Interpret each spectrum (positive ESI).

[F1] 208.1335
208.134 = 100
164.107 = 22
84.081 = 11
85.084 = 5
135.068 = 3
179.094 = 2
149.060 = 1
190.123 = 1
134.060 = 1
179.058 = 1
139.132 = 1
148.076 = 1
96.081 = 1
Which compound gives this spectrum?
Ion formula C12H18NO2+; adduct and structure open. Confidence 0.98. Observed at 451 s.
Assigned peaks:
  84.081 = C5H10N+
  135.068 = C8H9NO+•
  149.060 = C9H9O2+ loss of C3H9N
  164.107 = C10H14NO+ loss of C2H4O
  190.123 = C12H16NO+ loss of H2O
  208.134 = C12H18NO2+ precursor

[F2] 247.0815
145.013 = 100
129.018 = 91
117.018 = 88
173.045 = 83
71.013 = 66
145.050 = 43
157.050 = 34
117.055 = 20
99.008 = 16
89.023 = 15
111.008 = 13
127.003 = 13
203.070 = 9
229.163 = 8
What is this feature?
Likely formula C10H14O7 ([M+H]+, ion C10H15O7+). Confidence 0.95. Observed at 461 s.
Assigned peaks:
  71.013 = C3H3O2+
  89.023 = C3H5O3+
  99.008 = C4H3O3+
  111.008 = C5H3O3+
  117.018 = C4H5O4+
  117.055 = C5H9O3+
  127.003 = C5H3O4+
  129.018 = C5H5O4+
  145.013 = C5H5O5+
  145.050 = C6H9O4+
  157.050 = C7H9O4+ loss of C3H6O3
  173.045 = C7H9O5+ loss of C3H6O2

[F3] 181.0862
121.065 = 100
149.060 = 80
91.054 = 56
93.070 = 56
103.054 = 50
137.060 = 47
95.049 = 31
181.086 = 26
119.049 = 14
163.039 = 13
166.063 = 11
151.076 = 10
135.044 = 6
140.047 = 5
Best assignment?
Ion formula C10H13O3+; adduct and structure open. Confidence 1.00. Observed at 462 s.
Assigned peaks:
  91.054 = C7H7+ loss of C3H6O3
  93.070 = C7H9+ loss of C3H4O3
  95.049 = C6H7O+ loss of C4H6O2
  103.054 = C8H7+ loss of C2H6O3
  119.049 = C8H7O+ loss of C2H6O2
  121.065 = C8H9O+ loss of C2H4O2
  135.044 = C8H7O2+ loss of C2H6O
  137.060 = C8H9O2+ loss of C2H4O
  149.060 = C9H9O2+ loss of CH4O
  151.076 = C9H11O2+ loss of CH2O
  166.063 = C9H10O3+•
  181.086 = C10H13O3+ precursor

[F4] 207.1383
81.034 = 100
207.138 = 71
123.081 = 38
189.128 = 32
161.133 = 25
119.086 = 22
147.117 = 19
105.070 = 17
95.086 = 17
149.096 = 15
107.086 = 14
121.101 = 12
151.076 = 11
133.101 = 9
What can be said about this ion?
Ion formula C13H19O2+; adduct and structure open. Confidence 1.00. Observed at 470 s.
Assigned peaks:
  81.034 = C5H5O+
  95.086 = C7H11+
  105.070 = C8H9+
  107.086 = C8H11+
  119.086 = C9H11+ loss of C4H8O2
  121.101 = C9H13+ loss of C4H6O2
  123.081 = C8H11O+ loss of C5H8O
  133.101 = C10H13+ loss of C3H6O2
  147.117 = C11H15+ loss of C2H4O2
  149.096 = C10H13O+ loss of C3H6O
  151.076 = C9H11O2+ loss of C4H8
  161.133 = C12H17+ loss of CH2O2
  189.128 = C13H17O+ loss of H2O
  207.138 = C13H19O2+ precursor

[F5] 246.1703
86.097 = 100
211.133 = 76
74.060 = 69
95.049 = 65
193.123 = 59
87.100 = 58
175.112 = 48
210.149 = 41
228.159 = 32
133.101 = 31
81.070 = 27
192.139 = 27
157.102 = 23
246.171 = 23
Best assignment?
Ion formula C12H24NO4+; adduct and structure open. Confidence 1.00. Observed at 470 s.
Assigned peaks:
  74.060 = C3H8NO+
  81.070 = C6H9+
  86.097 = C5H12N+
  95.049 = C6H7O+
  133.101 = C10H13+
  157.102 = C12H13+ loss of H11NO4
  175.112 = C12H15O+ loss of H9NO3
  192.139 = C12H18NO+ loss of 3 H2O
  193.123 = C12H17O2+ loss of 2 H2O + NH3
  210.149 = C12H20NO2+ loss of 2 H2O
  211.133 = C12H19O3+ loss of H2O + NH3
  228.159 = C12H22NO3+ loss of H2O
  246.171 = C12H24NO4+ precursor

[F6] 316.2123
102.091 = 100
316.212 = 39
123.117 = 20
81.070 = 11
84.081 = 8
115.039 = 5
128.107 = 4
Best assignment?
Likely formula C16H29NO5 ([M+H]+, ion C16H30NO5+). Class: Fatty Acyls. Confidence 0.91. Observed at 461 s.
Ranked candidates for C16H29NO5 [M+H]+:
  COC(=O)CCC(=O)OCCN1C(C)(C)CC(O)CC1(C)C, p=0.11
  CC1(C)CC(OC(=O)CCCC(=O)O)CC(C)(C)N1CCO (in silico), p=0.03
  COC(=O)CCC(=O)OC1CC(C)(C)N(CCO)C(C)(C)C1 (in silico), p=0.03
  none of these, p=0.83
Assigned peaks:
  81.070 = C6H9+
  84.081 = C5H10N+
  102.091 = C5H12NO+
  115.039 = C5H7O3+
  123.117 = C9H15+
  316.212 = C16H30NO5+ precursor

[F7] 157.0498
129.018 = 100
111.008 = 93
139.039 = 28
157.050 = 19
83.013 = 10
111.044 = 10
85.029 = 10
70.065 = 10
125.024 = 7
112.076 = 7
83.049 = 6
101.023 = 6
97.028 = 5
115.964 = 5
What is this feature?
Ion formula C7H9O4+; adduct and structure open. Confidence 1.00. Observed at 453 s.
Assigned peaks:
  83.013 = C4H3O2+ loss of C3H6O2
  83.049 = C5H7O+ loss of C2H2O3
  85.029 = C4H5O2+ loss of C3H4O2
  97.028 = C5H5O2+ loss of C2H4O2
  101.023 = C4H5O3+ loss of C3H4O
  111.008 = C5H3O3+ loss of C2H6O
  111.044 = C6H7O2+ loss of CH2O2
  125.024 = C6H5O3+ loss of CH4O
  129.018 = C5H5O4+ loss of C2H4
  139.039 = C7H7O3+ loss of H2O
  157.050 = C7H9O4+ precursor

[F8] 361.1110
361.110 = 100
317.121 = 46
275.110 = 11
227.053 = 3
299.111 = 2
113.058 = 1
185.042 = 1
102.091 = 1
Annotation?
Likely formula C13H22O10 ([M+Na]+, ion C13H22NaO10+). Confidence 0.95. Observed at 471 s.
Assigned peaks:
  227.053 = C8H12NaO6+
  275.110 = C10H20NaO7+ loss of C3H2O3
  317.121 = C12H22NaO8+ loss of CO2
  361.110 = C13H22NaO10+ precursor

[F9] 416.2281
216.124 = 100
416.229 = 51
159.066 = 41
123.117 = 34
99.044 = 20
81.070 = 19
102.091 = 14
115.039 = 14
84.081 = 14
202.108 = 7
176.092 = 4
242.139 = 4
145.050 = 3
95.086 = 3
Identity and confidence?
Likely formula C20H33NO8 ([M+H]+, ion C20H34NO8+). Confidence 0.93. Observed at 476 s.
Assigned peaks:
  81.070 = C6H9+
  84.081 = C5H10N+
  99.044 = C5H7O2+
  102.091 = C5H12NO+
  115.039 = C5H7O3+
  123.117 = C9H15+
  159.066 = C7H11O4+
  176.092 = C7H14NO4+
  202.108 = C9H16NO4+
  216.124 = C10H18NO4+
  416.229 = C20H34NO8+ precursor

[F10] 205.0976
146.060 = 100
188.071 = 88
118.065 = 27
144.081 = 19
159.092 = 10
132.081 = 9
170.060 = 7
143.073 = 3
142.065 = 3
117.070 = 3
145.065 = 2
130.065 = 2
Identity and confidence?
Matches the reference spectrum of Tryptophan. Formula C11H12N2O2, ion [M+H]+, structure NC(Cc1c[nH]c2ccccc12)C(=O)O. Could also be O=C(O)CNCc1c[nH]c2ccccc12. (Indoles and derivatives). Observed at 446 s.
Assigned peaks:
  117.070 = C9H9+ loss of C2H4N2O2
  118.065 = C8H8N+ loss of C3H5NO2
  130.065 = C9H8N+ loss of C2H5NO2
  132.081 = C9H10N+ loss of C2H3NO2
  142.065 = C10H8N+ loss of CH5NO2
  144.081 = C10H10N+ loss of CH3NO2
  146.060 = C9H8NO+ loss of C2H5NO
  159.092 = C10H11N2+ loss of CH2O2
  170.060 = C11H8NO+ loss of H2O + NH3
  188.071 = C11H10NO2+ loss of NH3

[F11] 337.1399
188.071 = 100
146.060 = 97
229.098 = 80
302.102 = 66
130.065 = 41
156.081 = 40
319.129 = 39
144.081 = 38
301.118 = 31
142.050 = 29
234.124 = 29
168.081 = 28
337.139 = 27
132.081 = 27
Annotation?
Likely formula C16H20N2O6 ([M+H]+, ion C16H21N2O6+). Confidence 0.98. Observed at 462 s.
Ranked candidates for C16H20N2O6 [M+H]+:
  NC(Cc1cn(C2OCC(O)C(O)C2O)c2ccccc12)C(=O)O, p=0.08
  NC(Cc1c(C2OCC(O)C(O)C2O)[nH]c2ccccc12)C(=O)O, p=0.08
  NC(Cc1cn(C2OC(CO)C(O)C2O)c2ccccc12)C(=O)O (in silico), p=0.05
  O=C(O)C1Cc2c([nH]c3ccccc23)C(C(O)C(O)C(O)CO)N1, p=0.05
  none of these, p=0.74
Assigned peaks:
  130.065 = C9H8N+
  132.081 = C9H10N+
  142.050 = C6H8NO3+
  144.081 = C10H10N+
  146.060 = C9H8NO+
  156.081 = C11H10N+
  168.081 = C12H10N+
  188.071 = C11H10NO2+
  229.098 = C13H13N2O2+
  301.118 = C16H17N2O4+ loss of 2 H2O
  302.102 = C16H16NO5+ loss of H2O + NH3
  319.129 = C16H19N2O5+ loss of H2O
  337.139 = C16H21N2O6+ precursor

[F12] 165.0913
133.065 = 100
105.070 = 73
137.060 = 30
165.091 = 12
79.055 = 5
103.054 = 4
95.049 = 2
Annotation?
Ion formula C10H13O2+; adduct and structure open. Class: Phenols. Confidence 1.00. Observed at 451 s.
Assigned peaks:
  79.055 = C6H7+ loss of C4H6O2
  103.054 = C8H7+ loss of C2H6O2
  105.070 = C8H9+ loss of C2H4O2
  133.065 = C9H9O+ loss of CH4O
  137.060 = C8H9O2+ loss of C2H4
  165.091 = C10H13O2+ precursor

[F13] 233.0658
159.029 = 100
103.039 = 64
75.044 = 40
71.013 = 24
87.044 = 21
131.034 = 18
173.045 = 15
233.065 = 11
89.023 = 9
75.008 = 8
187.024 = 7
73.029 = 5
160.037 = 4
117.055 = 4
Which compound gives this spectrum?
Ion formula C9H13O7+; adduct and structure open. Confidence 0.95. Observed at 475 s.
Assigned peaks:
  71.013 = C3H3O2+
  73.029 = C3H5O2+
  75.008 = C2H3O3+
  75.044 = C3H7O2+
  87.044 = C4H7O2+
  89.023 = C3H5O3+
  103.039 = C4H7O3+
  131.034 = C5H7O4+
  159.029 = C6H7O5+ loss of C3H6O2
  173.045 = C7H9O5+ loss of C2H4O2
  187.024 = C7H7O6+ loss of C2H6O
  233.065 = C9H13O7+ precursor

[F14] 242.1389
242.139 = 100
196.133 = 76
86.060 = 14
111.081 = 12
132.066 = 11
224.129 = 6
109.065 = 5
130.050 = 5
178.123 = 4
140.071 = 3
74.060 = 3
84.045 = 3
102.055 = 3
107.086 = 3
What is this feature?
Ion formula C12H20NO4+; adduct and structure open. Class: Carboxylic acids and derivatives. Confidence 1.00. Observed at 470 s.
Assigned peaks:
  74.060 = C3H8NO+
  84.045 = C4H6NO+
  86.060 = C4H8NO+
  109.065 = C7H9O+
  111.081 = C7H11O+
  130.050 = C5H8NO3+
  132.066 = C5H10NO3+
  140.071 = C7H10NO2+
  178.123 = C11H16NO+ loss of CH2O2 + H2O
  196.133 = C11H18NO2+ loss of CH2O2
  224.129 = C12H18NO3+ loss of H2O
  242.139 = C12H20NO4+ precursor

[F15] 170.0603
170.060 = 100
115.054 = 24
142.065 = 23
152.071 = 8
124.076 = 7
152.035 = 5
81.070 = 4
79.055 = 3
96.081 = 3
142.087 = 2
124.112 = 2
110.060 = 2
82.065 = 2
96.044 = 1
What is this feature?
Ion formula C11H8NO+; adduct and structure open. Confidence 1.00. Observed at 452 s.
Assigned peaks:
  115.054 = C9H7+ loss of C2HNO
  142.065 = C10H8N+ loss of CO
  170.060 = C11H8NO+ precursor

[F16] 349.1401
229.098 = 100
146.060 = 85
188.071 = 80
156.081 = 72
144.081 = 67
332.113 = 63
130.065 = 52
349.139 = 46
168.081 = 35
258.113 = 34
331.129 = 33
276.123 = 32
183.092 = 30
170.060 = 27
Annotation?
Ion formula C17H21N2O6+; adduct and structure open. Confidence 1.00. Observed at 456 s.
Assigned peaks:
  130.065 = C9H8N+
  144.081 = C10H10N+
  146.060 = C9H8NO+
  156.081 = C11H10N+
  168.081 = C12H10N+
  170.060 = C11H8NO+
  183.092 = C12H11N2+
  188.071 = C11H10NO2+
  229.098 = C13H13N2O2+
  258.113 = C15H16NO3+ loss of C2H5NO3
  276.123 = C15H18NO4+ loss of C2H3NO2
  331.129 = C17H19N2O5+ loss of H2O
  332.113 = C17H18NO6+ loss of NH3
  349.139 = C17H21N2O6+ precursor

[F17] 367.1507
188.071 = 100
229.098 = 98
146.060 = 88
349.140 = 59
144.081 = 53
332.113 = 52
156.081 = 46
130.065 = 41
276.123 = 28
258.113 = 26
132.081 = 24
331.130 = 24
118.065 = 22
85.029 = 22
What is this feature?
C17H22N2O7, [M+H]+: 1-beta-D-Glucopyranosyl-L-tryptophan or an isomer (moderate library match). C1(O)C(O)C(CO)OC(n2cc(CC(N)C(=O)O)c3ccccc32)C1O. (Nucleosides, nucleotides, and analogues / Nucleoside and nucleotide analogues). Observed at 462 s.
Assigned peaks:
  85.029 = C4H5O2+
  118.065 = C8H8N+
  130.065 = C9H8N+
  132.081 = C9H10N+
  144.081 = C10H10N+
  146.060 = C9H8NO+
  156.081 = C11H10N+
  188.071 = C11H10NO2+
  229.098 = C13H13N2O2+
  258.113 = C15H16NO3+
  276.123 = C15H18NO4+ loss of C2H5NO3
  332.113 = C17H18NO6+ loss of H2O + NH3

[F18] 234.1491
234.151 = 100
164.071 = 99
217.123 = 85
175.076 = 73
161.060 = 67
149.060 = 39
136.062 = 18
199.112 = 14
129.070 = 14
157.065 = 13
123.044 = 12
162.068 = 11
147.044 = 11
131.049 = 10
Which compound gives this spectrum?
No confident match or formula. Observed at 469 s.

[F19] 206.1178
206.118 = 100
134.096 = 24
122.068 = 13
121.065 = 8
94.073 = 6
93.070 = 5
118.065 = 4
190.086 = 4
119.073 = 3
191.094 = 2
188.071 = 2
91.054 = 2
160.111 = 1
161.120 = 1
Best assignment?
Ion formula C12H16NO2+; adduct and structure open. Confidence 0.97. Observed at 472 s.
Assigned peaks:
  91.054 = C7H7+
  93.070 = C7H9+
  118.065 = C8H8N+ loss of C4H8O2
  119.073 = C8H9N+•
  121.065 = C8H9O+ loss of C4H7NO
  134.096 = C9H12N+ loss of C3H4O2
  190.086 = C11H12NO2+ loss of CH4
  206.118 = C12H16NO2+ precursor

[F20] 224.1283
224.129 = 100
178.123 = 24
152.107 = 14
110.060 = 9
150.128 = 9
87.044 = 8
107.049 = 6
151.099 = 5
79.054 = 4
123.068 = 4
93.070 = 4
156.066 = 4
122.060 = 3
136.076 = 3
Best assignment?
Ion formula C12H18NO3+; adduct and structure open. Confidence 1.00. Observed at 475 s.
Assigned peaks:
  79.054 = C6H7+
  87.044 = C4H7O2+
  93.070 = C7H9+
  107.049 = C7H7O+
  110.060 = C6H8NO+
  122.060 = C7H8NO+
  123.068 = C7H9NO+•
  136.076 = C8H10NO+ loss of C4H8O2
  150.128 = C10H16N+ loss of C2H2O3
  151.099 = C9H13NO+•
  152.107 = C9H14NO+ loss of C3H4O2
  156.066 = C7H10NO3+ loss of C5H8
  178.123 = C11H16NO+ loss of CH2O2
  224.129 = C12H18NO3+ precursor

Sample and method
Study organism: Solanum lycopersicum
Acquired on: Q Exactive
Material: soil
Extract: methanol-water (1:1)
Method: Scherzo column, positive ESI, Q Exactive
Title: Tomato Endophyte Positive Mode
